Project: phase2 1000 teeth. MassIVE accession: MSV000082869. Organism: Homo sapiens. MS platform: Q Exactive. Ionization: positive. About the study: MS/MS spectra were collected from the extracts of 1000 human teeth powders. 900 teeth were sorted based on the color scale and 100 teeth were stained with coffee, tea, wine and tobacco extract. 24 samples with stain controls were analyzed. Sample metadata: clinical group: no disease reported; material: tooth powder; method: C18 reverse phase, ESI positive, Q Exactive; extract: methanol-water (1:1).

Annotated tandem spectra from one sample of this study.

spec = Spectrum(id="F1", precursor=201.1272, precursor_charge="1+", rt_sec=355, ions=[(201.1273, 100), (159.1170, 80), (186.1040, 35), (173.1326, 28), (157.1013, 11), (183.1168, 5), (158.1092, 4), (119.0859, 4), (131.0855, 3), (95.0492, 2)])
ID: The ion is C14H17O+.
Assigned peaks: 201.1273 precursor; 186.1040 C13H14O+•; 183.1168 C14H15+ loss of H2O; 173.1326 C13H17+ loss of CO; 159.1170 C12H15+ loss of C2H2O; 157.1013 C12H13+ loss of C2H4O; 119.0859 C9H11+ loss of C5H6O

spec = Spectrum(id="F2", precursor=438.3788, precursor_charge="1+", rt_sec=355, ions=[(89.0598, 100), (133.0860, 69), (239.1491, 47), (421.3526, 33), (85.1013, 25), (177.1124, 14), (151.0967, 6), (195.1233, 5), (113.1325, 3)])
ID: C23H52NO6+; most likely C23H48O6 as [M+NH4]+. No structure assigned.
Assigned peaks: 421.3526 C23H49O6+ loss of NH3; 239.1491 C10H23O6+ loss of C13H29N; 195.1233 C8H19O5+; 151.0967 C6H15O4+; 85.1013 C6H13+
Candidates for C23H48O6 [M+NH4]+, with the chance of each: 0.30 2-[2-[2-[2-(2-tridecoxyethoxy)ethoxy]ethoxy]ethoxy]ethanol, CCCCCCCCCCCCCOCCOCCOCCOCCOCCO; 0.70 something else

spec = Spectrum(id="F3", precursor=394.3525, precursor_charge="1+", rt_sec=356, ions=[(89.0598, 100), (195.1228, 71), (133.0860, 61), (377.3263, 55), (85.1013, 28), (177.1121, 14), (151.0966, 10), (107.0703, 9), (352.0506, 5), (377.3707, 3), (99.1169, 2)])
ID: C21H48NO5+; most likely C21H44O5 as [M+NH4]+. No structure assigned.
Assigned peaks: 377.3263 C21H45O5+ loss of NH3; 195.1228 C8H19O5+ loss of C13H29N; 151.0966 C6H15O4+; 107.0703 C4H11O3+; 85.1013 C6H13+
Candidates for C21H44O5 [M+NH4]+, with the chance of each: 0.13 2-[2-[2-(2-tridecoxyethoxy)ethoxy]ethoxy]ethanol, CCCCCCCCCCCCCOCCOCCOCCOCCO; 0.06 2-[2-[2-(2-tridecan-7-yloxyethoxy)ethoxy]ethoxy]ethanol, CCCCCCC(CCCCCC)OCCOCCOCCOCCO; 0.04 CCCCCCCCCCCC(C)OCCOCCOCCOCCO (in silico); 0.77 something else

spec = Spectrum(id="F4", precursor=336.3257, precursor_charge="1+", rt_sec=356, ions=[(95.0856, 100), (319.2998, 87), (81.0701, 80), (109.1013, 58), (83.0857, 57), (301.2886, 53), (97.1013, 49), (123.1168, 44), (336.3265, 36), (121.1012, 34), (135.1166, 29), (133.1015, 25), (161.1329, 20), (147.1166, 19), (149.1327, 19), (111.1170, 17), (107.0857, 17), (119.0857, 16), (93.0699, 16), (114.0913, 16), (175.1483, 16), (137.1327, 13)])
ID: C22H42NO+; most likely C22H41NO as [M+H]+. No structure assigned.
Assigned peaks: 336.3265 precursor; 319.2998 C22H39O+ loss of NH3; 301.2886 C22H37+ loss of H2O + NH3; 175.1483 C13H19+ loss of C9H23NO; 161.1329 C12H17+ loss of C10H25NO; 149.1327 C11H17+ loss of C11H25NO; 147.1166 C11H15+ loss of C11H27NO; 137.1327 C10H17+ loss of C12H25NO; 135.1166 C10H15+; 133.1015 C10H13+; 123.1168 C9H15+; 121.1012 C9H13+; 119.0857 C9H11+; 114.0913 C6H12NO+; 111.1170 C8H15+; 109.1013 C8H13+; 107.0857 C8H11+; 97.1013 C7H13+; 95.0856 C7H11+; 93.0699 C7H9+; 83.0857 C6H11+; 81.0701 C6H9+

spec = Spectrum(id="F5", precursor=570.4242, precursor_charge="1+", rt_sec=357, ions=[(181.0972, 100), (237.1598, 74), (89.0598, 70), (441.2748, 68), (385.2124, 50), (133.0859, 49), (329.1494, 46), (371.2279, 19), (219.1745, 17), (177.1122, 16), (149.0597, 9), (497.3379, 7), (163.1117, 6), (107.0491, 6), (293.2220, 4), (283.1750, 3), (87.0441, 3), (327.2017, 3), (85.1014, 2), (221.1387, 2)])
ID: Best structure, with high confidence: Antioxidant 1024, CC(C)(C)c1cc(CCC(=O)NNC(=O)CCc2cc(C(C)(C)C)c(O)c(C(C)(C)C)c2)cc(C(C)(C)C)c1O (C34H52N2O4, [M+NH4]+).
Assigned peaks: 497.3379 C30H45N2O4+ loss of C4H11N; 441.2748 C26H37N2O4+ loss of C8H19N; 385.2124 C22H29N2O4+ loss of C12H27N; 329.1494 C18H21N2O4+; 237.1598 C13H21N2O2+; 219.1745 C15H23O+ (*Cc1cc(C(C)(C)C)c(O)c(C(C)(C)C)c1); 181.0972 C9H13N2O2+; 163.1117 C11H15O+; 149.0597 C9H9O2+; 107.0491 C7H7O+ hydroxybenzyl
Candidates for C34H52N2O4 [M+NH4]+, with the chance of each: 0.92 Antioxidant 1024, CC(C)(C)c1cc(CCC(=O)NNC(=O)CCc2cc(C(C)(C)C)c(O)c(C(C)(C)C)c2)cc(C(C)(C)C)c1O; 0.08 something else

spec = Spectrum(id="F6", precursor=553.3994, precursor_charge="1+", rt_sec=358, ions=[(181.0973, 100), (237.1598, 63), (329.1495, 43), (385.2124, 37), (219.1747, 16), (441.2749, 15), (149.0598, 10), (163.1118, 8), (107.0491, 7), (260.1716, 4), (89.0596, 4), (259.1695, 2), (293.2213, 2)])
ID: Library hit: Antioxidant 1024; C34H52N2O4; [M+H]+; CC(C)(C)c1cc(CCC(=O)NNC(=O)CCc2cc(C(C)(C)C)c(O)c(C(C)(C)C)c2)cc(C(C)(C)C)c1O.
Assigned peaks: 441.2749 C26H37N2O4+ loss of C8H16; 385.2124 C22H29N2O4+ loss of C12H24; 329.1495 C18H21N2O4+; 293.2213 C17H29N2O2+ (*NNC(=O)CCc1cc(C(C)(C)C)c(O)c(C(C)(C)C)c1); 237.1598 C13H21N2O2+; 219.1747 C15H23O+ (*Cc1cc(C(C)(C)C)c(O)c(C(C)(C)C)c1); 181.0973 C9H13N2O2+; 163.1118 C11H15O+; 149.0598 C9H9O2+

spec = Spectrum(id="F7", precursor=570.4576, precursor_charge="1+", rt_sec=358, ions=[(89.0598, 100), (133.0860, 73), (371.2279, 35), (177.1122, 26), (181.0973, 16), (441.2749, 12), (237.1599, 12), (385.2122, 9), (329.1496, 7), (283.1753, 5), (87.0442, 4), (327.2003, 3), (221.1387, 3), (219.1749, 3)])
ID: C29H64NO9+; most likely C29H60O9 as [M+NH4]+. No structure assigned.
Assigned peaks: 371.2279 C16H35O9+ loss of C13H29N; 283.1753 C12H27O7+; 177.1122 C8H17O4+; 133.0860 C6H13O3+; 89.0598 C4H9O2+
Candidates for C29H60O9 [M+NH4]+, with the chance of each: 0.26 CCCCCCCCCCCC(C)OCCOCCOCCOCCOCCOCCOCCOCCO; 0.14 CCCCCCCCCCCCCOCCOCCOCCOCCOCCOCCOCCOCCO; 0.04 CCCCCCCCCCC(CC)OCCOCCOCCOCCOCCOCCOCCOCCO (in silico); 0.03 CCCCCCC(CCCCCC)OCCOCCOCCOCCOCCOCCOCCOCCO (in silico); 0.53 something else

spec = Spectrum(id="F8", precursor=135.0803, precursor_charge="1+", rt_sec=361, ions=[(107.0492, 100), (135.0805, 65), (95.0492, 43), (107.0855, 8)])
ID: The ion is C9H11O+.
Assigned peaks: 135.0805 precursor; 107.0855 C8H11+ loss of CO; 107.0492 C7H7O+ loss of C2H4; 95.0492 C6H7O+ loss of C3H4

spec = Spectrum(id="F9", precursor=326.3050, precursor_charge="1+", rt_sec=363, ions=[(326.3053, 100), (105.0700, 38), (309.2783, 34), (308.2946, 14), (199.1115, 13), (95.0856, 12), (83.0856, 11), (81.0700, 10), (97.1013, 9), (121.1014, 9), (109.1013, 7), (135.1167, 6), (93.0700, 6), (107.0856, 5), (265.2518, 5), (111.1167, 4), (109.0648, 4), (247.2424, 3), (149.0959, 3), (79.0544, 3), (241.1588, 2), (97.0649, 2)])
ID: Lipid NAE 18:1 (C20H39NO2, [M+H]+); chains and positions are not fixed.
Assigned peaks: 326.3053 precursor; 309.2783 C20H37O2+ loss of NH3; 308.2946 C20H38NO+ loss of H2O; 265.2518 C18H33O+ loss of C2H7NO; 247.2424 C18H31+ loss of C2H9NO2; 149.0959 C10H13O+ loss of C10H27NO; 135.1167 C10H15+ loss of C10H25NO2; 121.1014 C9H13+; 111.1167 C8H15+; 109.1013 C8H13+; 109.0648 C7H9O+; 107.0856 C8H11+; 105.0700 C8H9+; 97.1013 C7H13+; 97.0649 C6H9O+; 95.0856 C7H11+; 93.0700 C7H9+; 83.0856 C6H11+; 81.0700 C6H9+; 79.0544 C6H7+

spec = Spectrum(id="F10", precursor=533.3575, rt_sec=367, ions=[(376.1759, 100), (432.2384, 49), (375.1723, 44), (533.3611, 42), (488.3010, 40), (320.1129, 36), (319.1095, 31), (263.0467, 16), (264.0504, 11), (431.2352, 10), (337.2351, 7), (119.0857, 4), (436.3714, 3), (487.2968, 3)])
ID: No annotation.

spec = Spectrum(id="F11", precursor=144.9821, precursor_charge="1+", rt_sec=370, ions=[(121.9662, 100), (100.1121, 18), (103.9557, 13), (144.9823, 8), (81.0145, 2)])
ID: Not annotated.

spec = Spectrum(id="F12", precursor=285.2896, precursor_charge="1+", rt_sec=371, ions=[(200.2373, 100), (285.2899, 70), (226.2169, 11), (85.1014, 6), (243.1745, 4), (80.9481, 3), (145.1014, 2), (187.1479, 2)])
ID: The ion is C17H37N2O+.
Assigned peaks: 285.2899 precursor; 226.2169 C14H28NO+ loss of C3H9N; 200.2373 C13H30N+ loss of C4H7NO; 85.1014 C6H13+
Candidates for C17H36N2O [M+H]+, with the chance of each: 0.09 CCCCCCCCCCCCCNC(=O)C(N)CC (in silico); 0.04 1-propyl-3-tridecylurea, CCCCCCCCCCCCCNC(=O)NCCC; 0.03 CCCCCCCCCCCCCNC(=O)CCCN (in silico); 0.84 something else

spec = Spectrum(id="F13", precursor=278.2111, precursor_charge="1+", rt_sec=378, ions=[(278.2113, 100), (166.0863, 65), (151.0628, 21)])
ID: Best structure, with high confidence: 2-Ethylhexyl 4-(dimethylamino)benzoate, CCCCC(CC)COC(=O)c1ccc(N(C)C)cc1 (C17H27NO2, [M+H]+). Class: Benzene and substituted derivatives.
Assigned peaks: 278.2113 precursor; 166.0863 C9H12NO2+ (*OC(=O)c1ccc(N(C)C)cc1); 151.0628 C8H9NO2+•
Candidates for C17H27NO2 [M+H]+, with the chance of each: 0.93 2-Ethylhexyl 4-(dimethylamino)benzoate, CCCCC(CC)COC(=O)c1ccc(N(C)C)cc1; 0.07 something else

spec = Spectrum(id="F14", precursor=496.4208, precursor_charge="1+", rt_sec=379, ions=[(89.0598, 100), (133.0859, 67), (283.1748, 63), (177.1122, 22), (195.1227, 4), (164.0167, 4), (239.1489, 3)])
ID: C26H58NO7+; most likely C26H54O7 as [M+NH4]+. No structure assigned. Class: Organooxygen compounds.
Assigned peaks: 283.1748 C12H27O7+; 195.1227 C8H19O5+
Candidates for C26H54O7 [M+NH4]+, with the chance of each: 0.30 3,6,9,12,15,18-Hexaoxadotriacontan-1-ol, CCCCCCCCCCCCCCOCCOCCOCCOCCOCCOCCO; 0.07 CCCCCCCCCCCCC(C)OCCOCCOCCOCCOCCOCCO (in silico); 0.63 something else

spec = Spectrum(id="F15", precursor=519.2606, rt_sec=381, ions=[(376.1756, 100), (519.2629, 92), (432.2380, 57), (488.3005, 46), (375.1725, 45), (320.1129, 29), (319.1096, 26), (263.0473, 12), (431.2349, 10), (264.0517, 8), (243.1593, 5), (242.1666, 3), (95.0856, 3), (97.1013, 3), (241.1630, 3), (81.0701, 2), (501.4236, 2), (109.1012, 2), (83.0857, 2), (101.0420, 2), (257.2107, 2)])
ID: No annotation.

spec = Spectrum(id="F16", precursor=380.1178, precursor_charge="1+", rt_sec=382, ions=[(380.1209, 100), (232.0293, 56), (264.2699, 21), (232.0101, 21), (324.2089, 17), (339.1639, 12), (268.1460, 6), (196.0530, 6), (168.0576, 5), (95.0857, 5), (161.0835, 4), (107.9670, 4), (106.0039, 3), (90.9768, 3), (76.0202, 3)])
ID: Not annotated.

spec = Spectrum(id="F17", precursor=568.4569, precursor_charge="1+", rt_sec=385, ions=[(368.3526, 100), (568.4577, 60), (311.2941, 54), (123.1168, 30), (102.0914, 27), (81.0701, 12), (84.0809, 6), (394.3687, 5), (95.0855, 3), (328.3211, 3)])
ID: The ion is C33H62NO6+. Class: Fatty Acyls.
Assigned peaks: 568.4577 precursor; 394.3687 C25H48NO2+ loss of C8H14O4; 368.3526 C23H46NO2+; 311.2941 C20H39O2+; 123.1168 C9H15+; 102.0914 C5H12NO+; 84.0809 C5H10N+; 81.0701 C6H9+

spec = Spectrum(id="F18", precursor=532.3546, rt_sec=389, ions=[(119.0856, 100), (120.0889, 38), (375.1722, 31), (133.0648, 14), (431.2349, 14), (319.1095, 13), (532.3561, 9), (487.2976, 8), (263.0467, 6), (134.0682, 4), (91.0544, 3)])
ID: No annotation.

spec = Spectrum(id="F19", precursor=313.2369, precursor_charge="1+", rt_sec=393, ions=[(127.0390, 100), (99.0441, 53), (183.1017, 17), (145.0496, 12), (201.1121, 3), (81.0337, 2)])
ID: C18H33O4+; most likely C18H32O4 as [M+H]+. No structure assigned. Class: Fatty Acyls.
Assigned peaks: 183.1017 C10H15O3+ loss of C8H18O; 145.0496 C6H9O4+ loss of C12H24; 127.0390 C6H7O3+ loss of C12H26O; 99.0441 C5H7O2+

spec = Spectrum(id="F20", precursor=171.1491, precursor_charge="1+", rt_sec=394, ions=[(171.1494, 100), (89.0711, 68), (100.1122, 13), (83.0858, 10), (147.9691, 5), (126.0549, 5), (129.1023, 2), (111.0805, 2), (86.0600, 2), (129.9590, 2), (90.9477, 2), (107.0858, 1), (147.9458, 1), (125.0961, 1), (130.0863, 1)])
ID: C9H19N2O+; most likely C9H18N2O as [M+H]+. No structure assigned.
Assigned peaks: 171.1494 precursor; 100.1122 C6H14N+ loss of C3H5NO; 89.0711 C3H9N2O+ loss of C6H10; 83.0858 C6H11+ loss of C3H8N2O
Candidates for C9H18N2O [M+H]+, with the chance of each: 0.23 1-Cyclohexyl-3-ethylurea, CCNC(=O)NC1CCCCC1; 0.07 2-amino-N-cyclohexylpropanamide, CC(N)C(=O)NC1CCCCC1; 0.70 something else

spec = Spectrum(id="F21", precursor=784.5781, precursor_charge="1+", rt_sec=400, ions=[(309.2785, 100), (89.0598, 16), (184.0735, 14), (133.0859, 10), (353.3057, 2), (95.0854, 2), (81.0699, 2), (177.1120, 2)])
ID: C40H82NO13+; most likely C40H78O13 as [M+NH4]+. No structure assigned.
Assigned peaks: 309.2785 C20H37O2+; 184.0735 C9H12O4+•; 133.0859 C6H13O3+; 89.0598 C4H9O2+
Candidates for C40H78O13 [M+NH4]+, with the chance of each: 0.20 CCCCCCCCC=CCCCCCCCC(=O)OCCOCCOCCOCCOCCOCCOCCOCCOCCOCCOCCO (in silico); 0.80 something else

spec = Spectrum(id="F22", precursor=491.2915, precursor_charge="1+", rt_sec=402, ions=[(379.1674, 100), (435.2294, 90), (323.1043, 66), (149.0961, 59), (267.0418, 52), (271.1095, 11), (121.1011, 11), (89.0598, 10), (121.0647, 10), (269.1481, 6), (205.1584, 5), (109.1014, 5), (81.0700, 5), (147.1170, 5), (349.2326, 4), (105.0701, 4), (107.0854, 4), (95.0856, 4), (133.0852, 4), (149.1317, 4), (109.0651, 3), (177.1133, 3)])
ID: C28H44O5P+; most likely C28H43O5P as [M+H]+. No structure assigned.
Assigned peaks: 435.2294 C24H36O5P+ loss of C4H8; 379.1674 C20H28O5P+ loss of C8H16; 323.1043 C16H20O5P+ loss of C12H24; 271.1095 C13H20O4P+; 267.0418 C12H12O5P+; 205.1584 C14H21O+; 149.0961 C10H13O+; 147.1170 C11H15+; 121.1011 C9H13+; 121.0647 C8H9O+; 109.1014 C8H13+; 107.0854 C8H11+; 105.0701 C8H9+; 81.0700 C6H9+

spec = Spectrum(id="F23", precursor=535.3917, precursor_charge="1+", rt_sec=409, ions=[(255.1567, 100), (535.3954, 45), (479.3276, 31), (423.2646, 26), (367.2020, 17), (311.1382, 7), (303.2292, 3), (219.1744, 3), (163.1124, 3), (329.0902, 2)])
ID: No annotation.

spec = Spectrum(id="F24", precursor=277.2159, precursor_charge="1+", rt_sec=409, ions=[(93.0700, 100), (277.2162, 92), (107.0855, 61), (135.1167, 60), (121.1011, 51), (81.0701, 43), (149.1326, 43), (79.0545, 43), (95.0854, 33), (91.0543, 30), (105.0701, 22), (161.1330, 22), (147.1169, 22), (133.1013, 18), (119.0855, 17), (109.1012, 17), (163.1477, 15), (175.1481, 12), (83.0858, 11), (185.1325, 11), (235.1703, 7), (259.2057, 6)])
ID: The ion is C18H29O2+.
Assigned peaks: 277.2162 precursor; 259.2057 C18H27O+ loss of H2O; 235.1703 C15H23O2+ loss of C3H6; 175.1481 C13H19+ loss of C5H10O2; 163.1477 C12H19+ loss of C6H10O2; 161.1330 C12H17+ loss of C6H12O2; 149.1326 C11H17+ loss of C7H12O2; 147.1169 C11H15+ loss of C7H14O2; 135.1167 C10H15+ loss of C8H14O2; 133.1013 C10H13+ loss of C8H16O2; 121.1011 C9H13+ loss of C9H16O2; 119.0855 C9H11+ loss of C9H18O2; 109.1012 C8H13+ loss of C10H16O2; 107.0855 C8H11+ loss of C10H18O2; 105.0701 C8H9+ loss of C10H20O2; 95.0854 C7H11+ loss of C11H18O2; 93.0700 C7H9+ loss of C11H20O2; 91.0543 C7H7+ loss of C11H22O2; 83.0858 C6H11+ loss of C12H18O2; 81.0701 C6H9+ loss of C12H20O2; 79.0545 C6H7+ loss of C12H22O2

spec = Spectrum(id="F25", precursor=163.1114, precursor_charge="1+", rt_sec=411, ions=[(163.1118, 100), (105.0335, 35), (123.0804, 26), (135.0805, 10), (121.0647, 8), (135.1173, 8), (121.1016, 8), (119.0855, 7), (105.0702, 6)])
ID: The ion is C11H15O+.
Assigned peaks: 163.1118 precursor; 135.1173 C10H15+ loss of CO; 135.0805 C9H11O+ loss of C2H4; 123.0804 C8H11O+ loss of C3H4; 121.1016 C9H13+ loss of C2H2O; 121.0647 C8H9O+ loss of C3H6; 119.0855 C9H11+ loss of C2H4O; 105.0702 C8H9+ loss of C3H6O; 105.0335 C7H5O+ loss of C4H10
